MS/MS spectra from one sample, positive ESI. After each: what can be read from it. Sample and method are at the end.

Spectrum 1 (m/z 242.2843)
57.0705; I=40 = C4H9+ / 58.0738; I=2 / 69.0704; I=1 / 71.0859; I=30 = C5H11+ / 72.0892; I=2 / 85.1014; I=18 = C6H13+ / 86.1046; I=1 / 90.9766; I=1 / 99.1173; I=1 / 107.9670; I=3 / 226.1809; I=1 / 242.2845; I=100 = C16H36N+ precursor
Assignment: The ion is C16H36N+. Likely class: Organonitrogen compounds. Possibly formed in the source. (p = 1.00). Retention time: 6.4 min.

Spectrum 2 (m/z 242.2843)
57.0704; I=37 = C4H9+ / 58.0737; I=2 / 69.0702; I=1 / 71.0859; I=30 = C5H11+ / 72.0892; I=2 / 85.1013; I=18 = C6H13+ / 86.1046; I=2 / 99.1171; I=1 / 226.1802; I=1 / 242.2844; I=100 = C16H36N+ precursor
Assignment: The ion is C16H36N+. (p = 1.00). Retention time: 5.8 min.

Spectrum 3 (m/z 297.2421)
55.0548; I=12 = C4H7+ / 57.0704; I=34 = C4H9+ / 67.0546; I=17 = C5H7+ / 69.0703; I=22 = C5H9+ / 71.0859; I=22 = C5H11+ / 81.0338; I=17 = C5H5O+ / 81.0701; I=37 = C6H9+ / 83.0858; I=26 = C6H11+ / 85.0650; I=11 = C5H9O+ / 85.1014; I=13 = C6H13+ / 93.0700; I=12 = C7H9+ / 95.0160; I=15 / 95.0492; I=100 = C6H7O+ / 95.0856; I=50 = C7H11+ / 97.0649; I=12 = C6H9O+ / 97.1013; I=18 = C7H13+ / 99.0442; I=15 = C5H7O2+ / 107.0856; I=14 = C8H11+ / 109.0649; I=15 = C7H9O+ / 109.1013; I=33 = C8H13+ / 111.0805; I=8 = C7H11O+ / 111.1169; I=8 = C8H15+ / 119.0857; I=9 = C9H11+ / 121.1013; I=16 = C9H13+ / 123.1169; I=17 = C9H15+ / 133.1013; I=11 = C10H13+ / 135.1169; I=12 = C10H15+ / 139.0754; I=14 = C8H11O2+ / 147.1169; I=9 = C11H15+ / 149.1326; I=9 = C11H17+ / 153.0913; I=8 = C9H13O2+ / 203.1798; I=8 = C15H23+ (C3H10O3 lost) / 221.1904; I=35 = C15H25O+ (C3H8O2 lost) / 237.2216; I=10 = C16H29O+ (C2H4O2 lost) / 279.2316; I=49 = C18H31O2+ (H2O lost) / 280.2352; I=13
Assignment: The ion is C18H33O3+. (p = 1.00). Retention time: 5.3 min.

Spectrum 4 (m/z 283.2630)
55.0548; I=22 = C4H7+ / 57.0705; I=53 = C4H9+ / 67.0547; I=47 = C5H7+ / 69.0703; I=51 = C5H9+ / 71.0496; I=17 = C4H7O+ / 71.0860; I=35 = C5H11+ / 77.0057; I=10 / 79.0545; I=10 = C6H7+ / 81.0702; I=74 = C6H9+ / 83.0858; I=49 = C6H11+ / 85.0650; I=20 = C5H9O+ / 85.1014; I=21 = C6H13+ / 89.0599; I=14 / 93.0701; I=24 = C7H9+ / 95.0161; I=59 / 95.0857; I=100 = C7H11+ / 96.0890; I=13 / 97.0649; I=15 = C6H9O+ / 97.1013; I=32 = C7H13+ / 99.0442; I=12 = C5H7O2+ / 99.0806; I=12 = C6H11O+ / 107.0857; I=25 = C8H11+ / 109.1014; I=62 = C8H13+ / 111.1170; I=12 = C8H15+ / 113.0598; I=15 = C6H9O2+ / 121.1013; I=31 = C9H13+ / 123.1169; I=29 = C9H15+ / 135.1170; I=34 = C10H15+ / 137.1326; I=14 = C10H17+ / 149.1328; I=21 = C11H17+ / 151.1488; I=9 = C11H19+ / 242.2846; I=48 / 243.2879; I=11 / 247.2424; I=13 = C18H31+ (2 H2O lost) / 265.2524; I=12 = C18H33O+ (H2O lost) / 283.2628; I=66 = C18H35O2+ precursor
Assignment: Likely formula C18H34O2 ([M+H]+, ion C18H35O2+). (p = 0.79). Retention time: 5.0 min.

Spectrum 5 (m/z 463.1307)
73.0471; I=12 / 89.0598; I=2 / 91.0574; I=33 = C4H11S+ / 92.0562; I=1 / 149.0449; I=9 / 167.0555; I=29 / 168.0556; I=3 / 207.0311; I=2 / 223.0638; I=79 / 224.0644; I=17 / 225.0429; I=60 / 226.0433; I=12 / 227.0218; I=10 / 227.0411; I=3 / 228.0231; I=2 / 266.9985; I=2 / 268.9778; I=3 / 281.0504; I=9 / 282.0509; I=3 / 283.0286; I=7 / 284.0304; I=2 / 285.0086; I=13 = C12H6F3NO2S+• / 286.0095; I=4 / 287.0077; I=1 / 297.0820; I=7 / 298.0822; I=2 / 299.0610; I=100 = C16H13NO3S+• / 300.0616; I=30 / 301.0587; I=11 = C16H8F3N2O+ / 303.0197; I=2 / 355.0700; I=15 / 356.0707; I=6 / 357.0691; I=2 / 359.0290; I=4 / 371.1018; I=1 / 447.3466; I=3
Assignment: The ion is C23H22F3N2O3S+. (p = 0.99). Retention time: 5.6 min.

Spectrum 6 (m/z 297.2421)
57.0705; I=26 = C4H9+ / 67.0547; I=15 = C5H7+ / 69.0703; I=14 = C5H9+ / 71.0496; I=8 = C4H7O+ / 71.0860; I=19 = C5H11+ / 81.0338; I=10 = C5H5O+ / 81.0702; I=35 = C6H9+ / 83.0858; I=16 = C6H11+ / 85.0650; I=8 = C5H9O+ / 85.1014; I=11 = C6H13+ / 93.0700; I=11 = C7H9+ / 95.0161; I=11 / 95.0493; I=100 = C6H7O+ / 95.0857; I=42 = C7H11+ / 96.0526; I=8 / 97.0650; I=7 = C6H9O+ / 97.1014; I=12 = C7H13+ / 99.0442; I=11 = C5H7O2+ / 107.0857; I=12 = C8H11+ / 109.0650; I=18 = C7H9O+ / 109.1014; I=23 = C8H13+ / 111.0805; I=6 = C7H11O+ / 121.1013; I=13 = C9H13+ / 123.1170; I=11 = C9H15+ / 133.1013; I=8 = C10H13+ / 135.1169; I=9 = C10H15+ / 139.0756; I=8 = C8H11O2+ / 147.1170; I=7 = C11H15+ / 155.1433; I=11 = C10H19O+ / 203.1798; I=6 = C15H23+ (C3H10O3 lost) / 221.1905; I=33 = C15H25O+ (C3H8O2 lost) / 222.1937; I=7 / 261.2215; I=7 = C18H29O+ (2 H2O lost) / 279.2318; I=49 = C18H31O2+ (H2O lost) / 280.2352; I=12 / 282.2793; I=8
Assignment: The ion is C18H33O3+. (p = 1.00). Retention time: 5.1 min.

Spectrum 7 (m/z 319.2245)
55.0548; I=1 = C4H7+ / 57.0704; I=4 = C4H9+ / 67.0547; I=1 = C5H7+ / 69.0452; I=1 / 69.0702; I=1 = C5H9+ / 71.0859; I=3 = C5H11+ / 81.0702; I=1 = C6H9+ / 83.0859; I=1 = C6H11+ / 85.1013; I=2 = C6H13+ / 87.0441; I=1 = C4H7O2+ / 89.0598; I=3 / 95.0159; I=1 / 95.0857; I=2 = C7H11+ / 97.1010; I=1 = C7H13+ / 107.0857; I=1 = C8H11+ / 109.1013; I=1 = C8H13+ / 119.0856; I=1 = C9H11+ / 121.1013; I=1 = C9H13+ / 123.0806; I=1 = C8H11O+ / 123.1172; I=1 = C9H15+ / 129.0182; I=1 / 133.0859; I=1 / 133.1015; I=1 = C10H13+ / 135.1167; I=1 = C10H15+ / 137.1326; I=1 = C10H17+ / 151.0967; I=2 / 171.0141; I=1 / 172.0128; I=1 / 173.0106; I=1 / 185.0298; I=2 / 186.0293; I=3 / 187.0263; I=4 / 219.1750; I=1 = C15H23O+ / 263.1974; I=1 = C15H28NaO2+ (C3H4O lost) / 303.2316; I=1 / 319.2247; I=100 = C18H32NaO3+ precursor
Assignment: The ion is C18H32NaO3+. Another ion of the same compound would help confirm this. (p = 0.98). Retention time: 5.4 min.

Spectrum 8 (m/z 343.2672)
55.0548; I=7 = C4H7+ / 57.0705; I=4 = C4H9+ / 67.0547; I=16 = C5H7+ / 69.0703; I=12 = C5H9+ / 71.0859; I=3 / 77.0057; I=37 = C2H5OS+ / 81.0702; I=23 = C6H9+ / 83.0858; I=10 = C6H11+ / 93.0700; I=3 / 95.0160; I=100 = C2H7O2S+ / 95.0857; I=26 = C7H11+ / 96.0152; I=5 / 96.0890; I=3 / 97.0128; I=3 / 97.1013; I=8 = C7H13+ / 107.0857; I=2 / 109.1013; I=15 = C8H13+ / 111.1170; I=3 / 117.0368; I=4 = C5H9OS+ / 121.0316; I=2 / 121.1012; I=3 / 123.1169; I=6 = C9H15+ / 131.0525; I=4 / 135.1169; I=2 / 137.1324; I=2 / 145.0681; I=3 / 157.0683; I=2 / 159.0838; I=2 / 171.0838; I=3 / 247.2423; I=3 / 287.2041; I=2 / 307.2447; I=5 = C20H35S+ (2 H2O lost) / 325.2560; I=34 = C20H37OS+ (H2O lost) / 326.2588; I=12 / 327.2689; I=3 / 343.2681; I=7 = C20H39O2S+ precursor
Assignment: Ion formula probably C20H39O2S+. (p = 0.62). Retention time: 5.0 min.

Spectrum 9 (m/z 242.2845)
55.0548; I=1 / 57.0340; I=1 / 57.0704; I=38 = C4H9+ / 58.0738; I=2 / 67.0547; I=1 / 69.0703; I=3 = C5H9+ / 71.0497; I=1 / 71.0859; I=31 = C5H11+ / 72.0893; I=2 / 77.0057; I=1 / 81.0702; I=2 / 83.0858; I=2 = C6H11+ / 85.0650; I=1 / 85.1014; I=18 = C6H13+ / 86.1047; I=1 / 93.0700; I=1 / 95.0161; I=4 / 95.0857; I=3 / 97.1013; I=2 = C7H13+ / 99.0807; I=1 / 99.1172; I=1 / 107.0856; I=1 / 109.1014; I=2 / 111.1170; I=1 / 121.1014; I=1 / 123.1169; I=1 / 135.1169; I=1 / 140.0007; I=1 / 141.0914; I=1 / 170.0402; I=1 / 171.0142; I=2 / 187.9550; I=1 / 191.1802; I=1 / 212.0875; I=1 / 227.2011; I=2 / 242.2846; I=100 = C16H36N+ precursor
Assignment: The ion is C16H36N+. (p = 1.00). Retention time: 5.1 min.

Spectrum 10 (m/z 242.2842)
57.0704; I=38 = C4H9+ / 58.0738; I=2 / 69.0703; I=1 / 71.0859; I=31 = C5H11+ / 72.0892; I=2 / 85.1014; I=19 = C6H13+ / 86.1045; I=2 / 99.1170; I=1 / 226.1801; I=1 / 242.2844; I=100 = C16H36N+ precursor
Assignment: The ion is C16H36N+. Possibly formed in the source. (p = 1.00). Retention time: 5.7 min.

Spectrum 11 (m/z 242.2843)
55.0547; I=1 / 57.0704; I=40 = C4H9+ / 58.0738; I=2 / 60.0449; I=1 / 69.0702; I=2 = C5H9+ / 71.0859; I=32 = C5H11+ / 72.0892; I=2 / 81.0701; I=1 / 83.0858; I=1 / 85.1014; I=20 = C6H13+ / 86.1048; I=2 / 95.0158; I=1 / 95.0855; I=1 / 97.1013; I=1 / 99.1170; I=1 / 109.1013; I=1 / 123.1168; I=1 / 226.1806; I=1 / 242.2844; I=100 = C16H36N+ precursor
Assignment: The ion is C16H36N+. (p = 1.00). Retention time: 5.5 min.

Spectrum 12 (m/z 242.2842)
57.0704; I=39 = C4H9+ / 58.0737; I=2 / 69.0702; I=1 / 71.0859; I=31 = C5H11+ / 72.0891; I=2 / 83.0858; I=1 / 85.1013; I=20 = C6H13+ / 86.1046; I=2 / 99.1168; I=1 / 226.1808; I=1 / 242.2844; I=100 = C16H36N+ precursor
Assignment: The ion is C16H36N+. (p = 1.00). Retention time: 6.0 min.

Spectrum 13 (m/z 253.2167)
55.0548; I=19 = C4H7+ / 57.0705; I=100 = C4H9+ / 67.0547; I=25 = C5H7+ / 69.0703; I=47 = C5H9+ / 71.0496; I=15 = C4H7O+ / 71.0860; I=64 = C5H11+ / 81.0702; I=55 = C6H9+ / 83.0858; I=35 = C6H11+ / 85.0651; I=20 = C5H9O+ / 85.1014; I=29 = C6H13+ / 93.0701; I=22 = C7H9+ / 95.0160; I=19 / 95.0857; I=65 = C7H11+ / 97.0650; I=14 = C6H9O+ / 97.1014; I=27 = C7H13+ / 99.0805; I=14 = C6H11O+ / 105.0701; I=13 = C8H9+ / 107.0857; I=21 = C8H11+ / 109.1014; I=44 = C8H13+ / 116.0052; I=13 / 121.1013; I=25 = C9H13+ / 123.1170; I=24 = C9H15+ / 133.1013; I=14 = C10H13+ / 135.1169; I=27 = C10H15+ / 137.0964; I=15 = C9H13O+ / 137.1327; I=13 = C10H17+ / 149.1326; I=14 = C11H17+ / 158.0524; I=29 / 191.0938; I=35 / 200.0992; I=66 / 201.1236; I=31 / 210.1291; I=38 / 217.1955; I=13 = C16H25+ (2 H2O lost) / 235.2055; I=12 = C16H27O+ (H2O lost) / 237.1848; I=15 = C15H25O2+ (CH4 lost) / 253.2160; I=20 = C16H29O2+ precursor
Assignment: The ion is C16H29O2+. (p = 0.99). Retention time: 5.1 min.

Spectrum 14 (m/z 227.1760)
55.0547; I=3 / 83.0857; I=4 = C6H11+ / 90.9767; I=3 / 100.1122; I=100 = C6H14N+ / 101.1155; I=8 / 117.1388; I=2 / 139.0865; I=1 / 163.9648; I=1 / 209.1650; I=30 = C12H21N2O+ (H2O lost) / 210.1685; I=5 / 211.1260; I=3 / 227.1759; I=48 = C12H23N2O2+ precursor
Assignment: The ion is C12H23N2O2+. (p = 1.00). Retention time: 6.1 min.

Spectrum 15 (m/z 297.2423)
55.0548; I=8 = C4H7+ / 57.0704; I=22 = C4H9+ / 67.0546; I=19 = C5H7+ / 69.0703; I=17 = C5H9+ / 71.0495; I=13 = C4H7O+ / 71.0859; I=14 = C5H11+ / 79.0545; I=8 = C6H7+ / 81.0338; I=8 = C5H5O+ / 81.0701; I=46 = C6H9+ / 83.0857; I=20 = C6H11+ / 85.0650; I=13 = C5H9O+ / 85.1014; I=10 = C6H13+ / 93.0700; I=17 = C7H9+ / 95.0160; I=19 / 95.0493; I=100 = C6H7O+ / 95.0857; I=58 = C7H11+ / 97.0649; I=11 = C6H9O+ / 97.1013; I=13 = C7H13+ / 99.0442; I=11 = C5H7O2+ / 99.0805; I=9 = C6H11O+ / 107.0857; I=18 = C8H11+ / 109.0650; I=16 = C7H9O+ / 109.1013; I=32 = C8H13+ / 111.0805; I=8 = C7H11O+ / 119.0857; I=9 = C9H11+ / 121.1013; I=23 = C9H13+ / 123.1170; I=16 = C9H15+ / 133.1013; I=11 = C10H13+ / 135.1169; I=18 = C10H15+ / 147.1171; I=11 = C11H15+ / 149.1327; I=8 = C11H17+ / 221.1903; I=34 = C15H25O+ (C3H8O2 lost) / 261.2214; I=11 = C18H29O+ (2 H2O lost) / 279.2318; I=99 = C18H31O2+ (H2O lost) / 280.2353; I=25 / 297.2442; I=9 = C18H33O3+ precursor
Assignment: The ion is C18H33O3+. (p = 1.00). Retention time: 5.0 min.

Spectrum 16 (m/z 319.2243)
55.0548; I=1 = C4H7+ / 57.0704; I=3 = C4H9+ / 67.0547; I=1 = C5H7+ / 69.0451; I=2 / 69.0703; I=2 = C5H9+ / 71.0860; I=1 = C5H11+ / 81.0702; I=2 = C6H9+ / 83.0859; I=2 = C6H11+ / 85.0650; I=1 = C5H9O+ / 85.1015; I=1 = C6H13+ / 89.0600; I=1 / 93.0701; I=1 = C7H9+ / 95.0161; I=1 / 95.0857; I=3 = C7H11+ / 97.1014; I=2 = C7H13+ / 107.0857; I=2 = C8H11+ / 109.1014; I=3 = C8H13+ / 111.1168; I=1 = C8H15+ / 119.0856; I=1 = C9H11+ / 121.1013; I=2 = C9H13+ / 123.0804; I=1 = C8H11O+ / 123.1170; I=2 = C9H15+ / 127.1118; I=1 = C8H15O+ / 129.0184; I=1 / 133.1015; I=1 = C10H13+ / 135.1169; I=1 = C10H15+ / 147.1170; I=1 = C11H15+ / 149.1327; I=1 = C11H17+ / 185.0302; I=1 / 186.0296; I=1 / 187.0263; I=2 / 217.1958; I=1 = C16H25+ / 263.1981; I=1 = C15H28NaO2+ (C3H4O lost) / 271.2271; I=1 = C16H31O3+ (C2HNa lost) / 303.2311; I=1 / 319.2247; I=100 = C18H32NaO3+ precursor
Assignment: The ion is C18H32NaO3+. Another ion of the same compound would help confirm this. (p = 0.91). Retention time: 5.2 min.

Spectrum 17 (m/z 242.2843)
57.0704; I=33 = C4H9+ / 58.0737; I=2 / 71.0859; I=27 = C5H11+ / 72.0891; I=2 / 85.1013; I=17 = C6H13+ / 86.1047; I=1 / 99.1169; I=1 / 107.9669; I=2 / 226.2162; I=1 / 242.2843; I=100 = C16H36N+ precursor
Assignment: The ion is C16H36N+. (p = 1.00). Retention time: 6.2 min.

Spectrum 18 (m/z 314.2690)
57.0705; I=13 = C4H9+ / 67.0547; I=9 = C5H7+ / 69.0703; I=7 = C5H9+ / 71.0496; I=6 = C4H7O+ / 71.0859; I=9 = C5H11+ / 81.0702; I=18 = C6H9+ / 83.0858; I=9 = C6H11+ / 85.0650; I=7 = C5H9O+ / 85.1014; I=6 = C6H13+ / 88.0759; I=15 / 93.0700; I=7 = C7H9+ / 95.0493; I=62 = C6H7O+ / 95.0856; I=23 = C7H11+ / 96.0526; I=5 / 97.1013; I=5 = C7H13+ / 99.0442; I=10 = C5H7O2+ / 99.0806; I=5 = C6H11O+ / 106.0864; I=13 / 107.0856; I=8 = C8H11+ / 109.0649; I=5 = C7H9O+ / 109.1013; I=13 = C8H13+ / 113.0962; I=5 = C7H13O+ / 119.0857; I=5 = C9H11+ / 121.1013; I=11 = C9H13+ / 123.1169; I=10 = C9H15+ / 127.1119; I=5 = C8H15O+ / 133.1013; I=6 = C10H13+ / 135.1170; I=9 = C10H15+ / 147.1171; I=6 = C11H15+ / 161.1328; I=5 = C12H17+ / 221.1905; I=22 = C15H25O+ (C3H11NO2 lost) / 222.1936; I=5 / 261.2213; I=9 = C18H29O+ (2 H2O + NH3 lost) / 279.2318; I=100 = C18H31O2+ (H2O + NH3 lost) / 280.2352; I=25 / 297.2423; I=9 = C18H33O3+ (NH3 lost)
Assignment: The ion is C18H36NO3+. (p = 1.00). Retention time: 5.0 min.

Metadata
Acquired on: Q Exactive
Preparation in this study: Thermo Vanquish UHPLC coupled to Q Exactive, data-dependent acquisition, positive ionisation mode.
Method: Q Exactive, Vanquish, DDA, positive mode
Title: cyclic peptide 94NPD2 - positive mode
Tags: gnps
